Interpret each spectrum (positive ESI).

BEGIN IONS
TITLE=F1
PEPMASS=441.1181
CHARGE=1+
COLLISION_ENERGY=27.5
107.0496 999 C7H7O+
119.0495 322 C8H7O+
147.0440 333 C9H7O2+
151.0391 184 C8H7O3+
169.0500 134 C8H9O4+
181.0495 333 C9H9O4+
219.0652 131 C12H11O4+
231.0653 978 C13H11O4+
245.0446 143 C13H9O5+
257.0449 180 C14H9O5+
273.0754 321 C15H13O5+
287.0549 880 C15H11O6+
305.0659 216 C15H13O7+
317.0666 230 C16H13O7+
END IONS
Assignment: Composition C23H21O9+; not identified further. (p = 0.98).

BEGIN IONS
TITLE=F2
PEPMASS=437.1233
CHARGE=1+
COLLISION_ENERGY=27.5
121.0287 75 C7H5O2+
123.0442 347 C7H7O2+
147.0439 309 C9H7O2+
149.0961 178 C10H13O+
165.0178 91 C8H5O4+
165.0547 86 C9H9O3+
191.0337 999 C10H7O4+
207.0651 156 C11H11O4+
243.0647 149 C14H11O4+
285.0758 327 C16H13O5+
317.0652 165 C16H13O7+
343.0815 138 C18H15O7+ (loss of C6H6O)
395.1139 103 C22H19O7+ (loss of C2H2O)
437.1257 102 C24H21O8+ (precursor)
END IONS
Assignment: Composition C24H21O8+; not identified further. (p = 0.99).

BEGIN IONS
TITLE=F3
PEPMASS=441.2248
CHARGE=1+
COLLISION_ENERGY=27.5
81.0706 12 C6H9+
91.0548 11 C7H7+
105.0702 41 C8H9+
119.0854 13 C9H11+
121.1011 47 C9H13+
133.1012 37 C10H13+
143.0856 13 C11H11+
145.1012 38 C11H13+
157.1019 14 C12H13+
171.1168 17 C13H15+
183.1171 14 C14H15+
197.1310 12
381.2037 101 C22H30NaO4+ (loss of C2H4O2)
441.2247 999 C24H34NaO6+ (precursor)
END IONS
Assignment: C24H34NaO6+; most likely C24H34O6 as [M+Na]+. No structure assigned. (p = 0.97).
Ranked candidates for C24H34O6 [M+Na]+: C=C1C(O)CCC2(C)CC(=O)C3=C(C)CC(OC(C)=O)C(C(OC(C)=O)C12)C3(C)C: 0.31; Cordylane b, CC(=O)OCC1(CO)CCCC2(C)C3Cc4occc4C(C)C3CC(OC(C)=O)C12: 0.09; CC(=O)OCC1(C)C(O)CCC2(C)C1CC(=O)C13C=CC(C)(CCC21)C3OC(C)=O: 0.09; C=C1C(O)CC(OC(C)=O)C2(C)C1CC13CC=C(C)C1C(OC3(C)C)C2OC(C)=O: 0.07; other: 0.44

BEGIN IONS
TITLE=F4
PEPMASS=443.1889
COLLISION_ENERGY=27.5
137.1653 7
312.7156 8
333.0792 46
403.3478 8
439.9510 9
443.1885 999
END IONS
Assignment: Unknown.

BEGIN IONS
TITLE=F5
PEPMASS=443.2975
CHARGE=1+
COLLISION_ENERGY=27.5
60.0566 82
69.0708 53 C5H9+
70.0659 121 C4H8N+
86.0971 999 C5H12N+
112.0870 38
115.0867 70 C5H11N2O+
116.0709 83 C5H10NO2+
128.1071 256 C7H14NO+
130.0976 42 C5H12N3O+
156.1131 121 C7H14N3O+
158.0923 118 C6H12N3O2+
175.1189 245 C6H15N4O2+
271.1758 59 C12H23N4O3+
443.2974 843 C20H39N6O5+ (precursor)
END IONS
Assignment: C20H39N6O5+; most likely C20H38N6O5 as [M+H]+. No structure assigned. (p = 0.99).
Ranked candidates for C20H38N6O5 [M+H]+: Leupeptin acid, CC(=O)NC(CC(C)C)C(=O)NC(CC(C)C)C(=O)NC(CCCN=C(N)N)C(=O)O: 0.30; other: 0.70

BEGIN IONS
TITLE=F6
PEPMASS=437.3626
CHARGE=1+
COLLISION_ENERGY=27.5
55.0552 95 C4H7+
69.0707 181 C5H9+
81.0705 144 C6H9+
83.0499 190 C5H7O+
83.0861 120 C6H11+
95.0862 180 C7H11+
97.1018 44 C7H13+
123.1172 49 C9H15+
137.0597 511 C8H9O2+
151.0759 51 C9H11O2+
401.3403 98
419.3521 999 C27H47O3+ (loss of H2O)
419.4076 56
437.3632 275 C27H49O4+ (precursor)
END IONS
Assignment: Composition C27H49O4+; not identified further. (p = 0.99).

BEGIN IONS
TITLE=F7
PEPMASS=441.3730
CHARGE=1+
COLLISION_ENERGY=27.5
81.0706 225 C6H9+
95.0861 395 C7H11+
107.0859 278 C8H11+
109.1016 291 C8H13+
119.0858 166 C9H11+
121.1011 178 C9H13+
133.1011 165 C10H13+
147.1167 218 C11H15+
163.1478 212 C12H19+
203.1796 429 C15H23+
219.1742 171 C15H23O+
221.1897 218 C15H25O+
423.3620 203 C30H47O+ (loss of H2O)
441.3724 999 C30H49O2+ (precursor)
END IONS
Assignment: Composition C30H49O2+; not identified further. (p = 1.00).

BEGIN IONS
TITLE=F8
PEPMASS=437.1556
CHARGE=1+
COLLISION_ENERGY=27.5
81.0342 127 C5H5O+
106.0292 343 C6H4NO+
106.0655 181 C7H8N+
108.0811 297 C7H10N+
109.0287 101 C6H5O2+
124.0395 327 C6H6NO2+
124.0758 152 C7H10NO+
134.0602 278 C8H8NO+
136.0758 344 C8H10NO+
139.0389 61 C7H7O3+
152.0706 858 C8H10NO2+
170.0814 209 C8H12NO3+
419.1448 158 C20H23N2O8+ (loss of H2O)
437.1544 999 C20H25N2O9+ (precursor)
END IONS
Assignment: Ion C20H25N2O9+; neutral C20H24N2O9, RDBE 10; structure open.

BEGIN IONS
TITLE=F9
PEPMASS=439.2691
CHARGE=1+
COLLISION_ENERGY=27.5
67.0550 266 C5H7+
69.0708 176 C5H9+
81.0706 297 C6H9+
83.0862 149 C6H11+
93.0705 147 C7H9+
95.0860 312 C7H11+
109.1014 191 C8H13+
121.1015 273 C9H13+
127.0391 805 C6H7O3+
139.0391 169 C7H7O3+
153.0183 999 C7H5O4+
253.2162 167 C16H29O2+
295.2269 505 C18H31O3+
421.2578 165 C24H37O6+ (loss of H2O)
END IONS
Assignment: C24H39O7+; most likely C24H38O7 as [M+H]+. No structure assigned. (p = 0.99).

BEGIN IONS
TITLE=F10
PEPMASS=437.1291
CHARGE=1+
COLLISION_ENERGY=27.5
57.0344 46 C3H5O+
61.0291 24
69.0341 34
73.0292 89 C3H5O2+
85.0288 93 C4H5O2+
97.0288 121 C5H5O2+
115.0388 21
125.0234 870 C6H5O3+
127.0391 30
143.0339 999 C6H7O4+
257.0780 29
305.0866 97 C12H17O9+
END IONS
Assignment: C17H25O13+; most likely C17H24O13 as [M+H]+. No structure assigned. (p = 0.99).

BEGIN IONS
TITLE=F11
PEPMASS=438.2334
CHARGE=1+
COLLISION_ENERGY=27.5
57.0343 123 C3H5O+
67.0551 811 C5H7+
69.0343 558 C4H5O+
81.0705 102 C6H9+
85.0290 496 C4H5O2+
87.0446 644 C4H7O2+
97.0288 650 C5H5O2+
109.1015 999 C8H13+
115.0392 783 C5H7O3+
127.0391 114 C6H7O3+
133.0494 611 C5H9O4+
150.0761 116 C5H12NO4+
241.1429 100 C13H21O4+
259.0815 111
END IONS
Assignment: C19H36NO10+; most likely C19H32O10 as [M+NH4]+. No structure assigned. (p = 0.97).
Ranked candidates for C19H32O10 [M+NH4]+: C=CC(CCC=CC)OC1OC(COC2OCC(O)C(O)C2O)C(O)C(O)C1O (in silico): 0.13; other: 0.87

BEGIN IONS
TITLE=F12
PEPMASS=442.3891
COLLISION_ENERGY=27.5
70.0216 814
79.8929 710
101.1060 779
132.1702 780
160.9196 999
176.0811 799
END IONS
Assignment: No annotation.

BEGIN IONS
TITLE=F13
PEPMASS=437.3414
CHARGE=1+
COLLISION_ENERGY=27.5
69.0707 200 C5H9+
81.0706 185 C6H9+
95.0498 249 C6H7O+
95.0861 308 C7H11+
109.1014 243 C8H13+
119.0857 240 C9H11+
137.1330 184 C10H17+
161.1323 316 C12H17+
201.1635 189 C15H21+
219.1743 937 C15H23O+
231.1744 284 C16H23O+
243.1738 245 C17H23O+
419.3312 999 C30H43O+ (loss of H2O)
437.3415 862 C30H45O2+ (precursor)
END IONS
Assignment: Composition C30H45O2+; not identified further. (p = 1.00).

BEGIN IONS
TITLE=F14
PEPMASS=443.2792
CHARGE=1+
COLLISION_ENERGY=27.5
83.0500 279 C5H7O+
93.0704 393 C7H9+
95.0858 359 C7H11+
105.0701 339 C8H9+
107.0860 289 C8H11+
119.0856 544 C9H11+
133.1012 653 C10H13+
143.0858 336 C11H11+
145.1011 926 C11H13+
159.1168 266 C12H15+
195.1170 276 C15H15+
209.1324 366 C16H17+
223.1478 242 C17H19+
265.1946 999 C20H25+
END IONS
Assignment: Composition C27H39O5+; not identified further. Class: Prenol lipids. (p = 0.99).

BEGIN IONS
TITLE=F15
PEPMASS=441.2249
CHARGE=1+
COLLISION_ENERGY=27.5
53.9019 6
76.0051 6
93.0702 9 C7H9+
95.0863 9 C7H11+
107.0850 10 C8H11+
109.1021 6 C8H13+
115.0131 6
119.0857 10 C9H11+
133.1000 7
145.1014 44 C11H13+
159.1176 8 C12H15+
363.1921 67
381.2039 74 C22H30NaO4+ (loss of C2H4O2)
441.2247 999 C24H34NaO6+ (precursor)
END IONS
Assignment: C24H34NaO6+; most likely C24H34O6 as [M+Na]+. No structure assigned. (p = 0.95).
Ranked candidates for C24H34O6 [M+Na]+: CC(=O)OC1CC2(C)C=CCC3(C(O)CCC(C)(C)C13)C2(O)CCC1=CC(=O)OC1: 0.10; Myrothecol E, C=C1CCC2C(C)(COC(C)=O)CCCC2(C)C1CC12OC1C(O)C(CO)=CC2=O: 0.06; CC(=O)OCC1=CCCC2C1(COC(C)=O)CCC(C)C2(C)CCC1=CC(=O)OC1: 0.03; other: 0.81

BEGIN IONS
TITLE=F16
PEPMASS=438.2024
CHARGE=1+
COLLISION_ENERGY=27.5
67.0550 61 C5H7+
73.0292 73 C3H5O2+
85.0291 66 C4H5O2+
97.0289 46 C5H5O2+
109.1016 83 C8H13+
115.0390 27
145.0490 26
240.1253 49
241.1333 999 C15H17N2O+
362.1859 115 C22H24N3O2+ (loss of C2H4O3)
364.2017 604 C22H26N3O2+ (loss of C2H2O3)
407.1862 35
408.1911 175 C23H26N3O4+ (loss of CH2O)
438.2021 669 C24H28N3O5+ (precursor)
END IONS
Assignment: Ion formula probably C24H28N3O5+. (p = 0.67).

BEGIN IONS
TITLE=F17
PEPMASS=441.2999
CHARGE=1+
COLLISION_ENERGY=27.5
83.0860 103 C6H11+
95.0862 88 C7H11+
111.0807 173 C7H11O+
141.1274 115 C9H17O+
145.1013 156 C11H13+
147.0800 99 C10H11O+
173.1324 200 C13H17+
189.0911 262 C12H13O2+
207.1012 145 C12H15O3+
227.1427 105 C16H19O+
329.2116 139 C21H29O3+
353.2110 98 C23H29O3+ (loss of C5H12O)
423.2892 112 C28H39O3+ (loss of H2O)
441.2994 999 C28H41O4+ (precursor)
END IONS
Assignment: Composition C28H41O4+; not identified further. (p = 0.99).

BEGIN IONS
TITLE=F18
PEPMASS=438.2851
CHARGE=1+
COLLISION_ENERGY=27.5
93.0705 149 C7H9+
95.0497 161 C6H7O+
95.0860 67 C7H11+
107.0858 65 C8H11+
109.1017 138 C8H13+
119.0858 295 C9H11+
133.1013 999 C10H13+
135.0807 65 C9H11O+
137.0961 88 C9H13O+
145.1015 80 C11H13+
147.1167 103 C11H15+
163.1123 167 C11H15O+
173.1326 72 C13H17+
283.2056 146
END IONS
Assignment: C24H40NO6+; most likely C24H36O6 as [M+NH4]+. No structure assigned. (p = 0.96).

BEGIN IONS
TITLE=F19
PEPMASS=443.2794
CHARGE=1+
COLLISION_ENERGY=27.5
83.0499 513 C5H7O+
95.0860 487 C7H11+
105.0701 269 C8H9+
107.0859 304 C8H11+
109.1014 239 C8H13+
119.0859 745 C9H11+
133.1013 999 C10H13+
145.1016 566 C11H13+
183.1165 311 C14H15+
195.1172 310 C15H15+
209.1324 512 C16H17+
223.1481 381 C17H19+
265.1951 363 C20H25+
283.2050 347 C20H27O+
END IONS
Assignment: Composition C27H39O5+; not identified further. (p = 0.99).

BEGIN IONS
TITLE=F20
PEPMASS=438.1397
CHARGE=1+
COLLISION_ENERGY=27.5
69.0342 47 C4H5O+
81.0342 105 C5H5O+
85.0290 61 C4H5O2+
106.0292 325 C6H4NO+
109.0289 77 C6H5O2+
109.0654 55 C7H9O+
124.0395 999 C6H6NO2+
127.0391 47 C6H7O3+
135.0440 48 C8H7O2+
153.0546 779 C8H9O3+
171.0657 53 C8H11O4+
250.0708 101 C12H12NO5+
268.0815 881 C12H14NO6+
438.1394 639 C20H24NO10+ (precursor)
END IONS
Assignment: Composition C20H24NO10+; not identified further. (p = 0.93).

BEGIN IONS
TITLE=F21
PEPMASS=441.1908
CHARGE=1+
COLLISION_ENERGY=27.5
114.0917 298
137.0597 999 C8H9O2+
151.0755 187 C9H11O2+
163.0755 77 C10H11O2+
175.0752 180 C11H11O2+
189.0905 129 C12H13O2+
191.0702 68 C11H11O3+
195.1016 76 C11H15O3+
199.0754 99 C13H11O2+
305.1172 76 C20H17O3+
311.1284 66 C19H19O4+
367.1541 98 C22H23O5+ (loss of C3H6O2)
423.1797 283 C25H27O6+ (loss of H2O)
441.1915 299 C25H29O7+ (precursor)
END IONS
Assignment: Composition C25H29O7+; not identified further. (p = 0.93).

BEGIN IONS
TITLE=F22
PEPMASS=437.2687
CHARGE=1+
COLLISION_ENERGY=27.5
83.0861 218 C6H11+
95.0859 107 C7H11+
111.0807 171 C7H11O+
121.1012 99 C9H13+
131.0853 171 C10H11+
145.1012 107 C11H13+
151.0388 196 C8H7O3+
159.1161 92 C12H15+
173.0960 88 C12H13O+
173.1324 881 C13H17+
201.1279 144 C14H17O+
297.1504 125
325.1783 222
437.2681 999 C28H37O4+ (precursor)
END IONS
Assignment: Ion formula probably C28H37O4+. (p = 0.84).

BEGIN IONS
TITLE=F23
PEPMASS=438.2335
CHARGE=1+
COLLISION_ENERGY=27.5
61.0292 126 C2H5O2+
67.0551 757 C5H7+
69.0343 245 C4H5O+
73.0292 890 C3H5O2+
81.0704 144 C6H9+
85.0291 706 C4H5O2+
97.0290 596 C5H5O2+
109.1015 999 C8H13+
115.0392 292 C5H7O3+
127.0393 286 C6H7O3+
133.0497 261 C5H9O4+
145.0497 296 C6H9O4+
259.0812 171
295.1010 132
END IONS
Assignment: C19H36NO10+; most likely C19H32O10 as [M+NH4]+. No structure assigned. Class: Fatty Acyls. (p = 0.99).
Ranked candidates for C19H32O10 [M+NH4]+: C=CC(CCC=CC)OC1OC(COC2OCC(O)C(O)C2O)C(O)C(O)C1O (in silico): 0.13; other: 0.87

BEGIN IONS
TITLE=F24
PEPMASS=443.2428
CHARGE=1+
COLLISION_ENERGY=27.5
93.0703 304 C7H9+
119.0856 200 C9H11+
155.0855 211 C12H11+
181.1012 219 C14H13+
183.1168 220 C14H15+
192.0939 218 C15H12+•
193.1013 300 C15H13+
195.1167 187 C15H15+
206.1089 234 C16H14+•
207.1167 475 C16H15+
221.1322 517 C17H17+
263.1790 999 C20H23+
281.1902 396 C20H25O+
323.2012 414 C22H27O2+
END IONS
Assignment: Composition C26H35O6+; not identified further. (p = 0.99).

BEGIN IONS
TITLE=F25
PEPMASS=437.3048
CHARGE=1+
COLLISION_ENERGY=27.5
81.0705 74 C6H9+
95.0859 103 C7H11+
109.1015 64 C8H13+
137.1326 74 C10H17+
145.1013 56 C11H13+
173.0961 49 C12H13O+
197.1329 50 C15H17+
253.1586 98 C18H21O+
283.1698 56 C19H23O2+
301.1797 139 C19H25O3+
311.2002 96 C21H27O2+
353.2096 70
419.2947 48 C29H39O2+ (loss of H2O)
437.3050 999 C29H41O3+ (precursor)
END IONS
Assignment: Level 4: C29H41O3+.

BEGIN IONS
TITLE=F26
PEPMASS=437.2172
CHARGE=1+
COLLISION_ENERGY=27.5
131.0493 118 C9H7O+
137.0597 999 C8H9O2+
151.0755 29
163.0752 261 C10H11O2+
175.0750 24
211.0963 37
237.1120 165 C13H17O4+
255.1225 129 C13H19O5+
END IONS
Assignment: C23H33O8+; most likely C23H32O8 as [M+H]+. No structure assigned. (p = 0.95).
Ranked candidates for C23H32O8 [M+H]+: CCC(OC(CO)Cc1ccc(O)c(OC)c1)C(OC)c1cc(OC)c(O)c(OC)c1: 0.21; other: 0.79

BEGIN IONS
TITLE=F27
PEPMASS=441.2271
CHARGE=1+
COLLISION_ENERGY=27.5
119.0858 199 C9H11+
181.1007 156 C14H13+
195.1171 211 C15H15+
219.1175 164 C17H15+
221.1317 153 C17H17+
231.1166 290 C18H15+
237.1274 187 C17H17O+
246.1399 303 C19H18+•
251.1796 203 C19H23+
261.1637 524 C20H21+
279.1741 999 C20H23O+
321.1834 204
339.1973 178
441.2253 224 C26H33O6+ (precursor)
END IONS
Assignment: Composition C26H33O6+; not identified further. (p = 1.00).

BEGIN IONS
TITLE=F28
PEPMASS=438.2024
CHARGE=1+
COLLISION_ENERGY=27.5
240.1255 42
241.1332 999 C15H17N2O+
362.1863 96 C22H24N3O2+ (loss of C2H4O3)
364.2015 628 C22H26N3O2+ (loss of C2H2O3)
407.1838 42
408.1913 176 C23H26N3O4+ (loss of CH2O)
438.2022 647 C24H28N3O5+ (precursor)
END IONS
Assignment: Ion formula probably C24H28N3O5+. (p = 0.67).

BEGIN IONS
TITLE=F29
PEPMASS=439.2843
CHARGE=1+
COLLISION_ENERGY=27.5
83.0861 214 C6H11+
95.0863 100 C7H11+
111.0806 83 C7H11O+
173.1325 182 C13H17+
189.0910 85 C12H13O2+
225.1273 81 C16H17O+
239.1425 70 C17H19O+
253.1588 402 C18H21O+
281.1537 85 C19H21O2+
299.1647 150 C19H23O3+
309.1842 205 C21H25O2+
327.1957 413 C21H27O3+
421.2750 114 C28H37O3+ (loss of H2O)
439.2841 999 C28H39O4+ (precursor)
END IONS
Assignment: Composition C28H39O4+; not identified further. (p = 0.99).

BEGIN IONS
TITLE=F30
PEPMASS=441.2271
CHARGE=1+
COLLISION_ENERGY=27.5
105.0701 152 C8H9+
119.0859 138 C9H11+
169.1017 157 C13H13+
183.1165 155 C14H15+
195.1167 197 C15H15+
207.1163 149 C16H15+
209.1326 207 C16H17+
221.1324 142 C17H17+
231.1171 151 C18H15+
246.1408 204 C19H18+•
251.1798 179 C19H23+
261.1634 390 C20H21+
279.1742 999 C20H23O+
339.1947 213
END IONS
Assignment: Composition C26H33O6+; not identified further. (p = 1.00).

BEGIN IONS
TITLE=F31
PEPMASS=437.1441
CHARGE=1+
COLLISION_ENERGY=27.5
107.0495 999 C7H7O+
139.0389 42 C7H7O3+
181.0494 76 C9H9O4+
193.0492 91 C10H9O4+
211.0592 53
235.0599 80 C12H11O5+
247.0603 59 C13H11O5+
259.0605 51 C14H11O5+
317.1017 126 C17H17O6+
341.1016 129 C19H17O6+ (loss of C2H8O4)
353.1014 80 C20H17O6+ (loss of CH8O4)
383.1122 51 C21H19O7+ (loss of 3 H2O)
401.1207 45
419.1335 44 C21H23O9+ (loss of H2O)
END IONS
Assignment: Nothofagin, C21H24O10, [M+H]+, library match (level 2). SMILES O=C(CCc1ccc(O)cc1)c1c(O)cc(O)c(C2OC(CO)C(O)C(O)C2O)c1O The spectrum does not separate it from Phloridzin (O=C(CCc1ccc(O)cc1)c1c(O)cc(O)cc1OC1OC(CO)C(O)C(O)C1O).

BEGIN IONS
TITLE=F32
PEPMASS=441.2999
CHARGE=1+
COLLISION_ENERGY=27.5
83.0862 121 C6H11+
111.0807 119 C7H11O+
131.0855 56 C10H11+
145.1011 92 C11H13+
173.0965 79 C12H13O+
173.1324 480 C13H17+
283.1693 56 C19H23O2+
293.1902 54 C21H25O+
301.1802 82 C19H25O3+
311.2002 107 C21H27O2+
329.2105 223 C21H29O3+
353.2101 75
423.2891 118 C28H39O3+ (loss of H2O)
441.2996 999 C28H41O4+ (precursor)
END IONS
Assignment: Composition C28H41O4+; not identified further. (p = 0.97).

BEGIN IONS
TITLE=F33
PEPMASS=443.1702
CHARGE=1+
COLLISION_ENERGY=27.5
81.0343 376 C5H5O+
97.0290 540 C5H5O2+
131.0491 538 C9H7O+
137.0597 999 C8H9O2+
147.0438 350 C9H7O2+
149.0600 273 C9H9O2+
161.0597 720 C10H9O2+
162.0676 974 C10H10O2+•
163.0753 470 C10H11O2+
175.0751 209 C11H11O2+
177.0544 226 C10H9O3+
179.0706 262 C10H11O3+
285.1115 201 C17H17O4+
297.1122 454 C18H17O4+
END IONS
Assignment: Composition C24H27O8+; not identified further. (p = 0.98).

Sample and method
Organism listed for the study: Taxus wallichiana var. chinensis
MS platform: Q Exactive
Data set: Reference metabolome of Taxus wallichiana var. chinensis, several tissues, redundant spectra removed
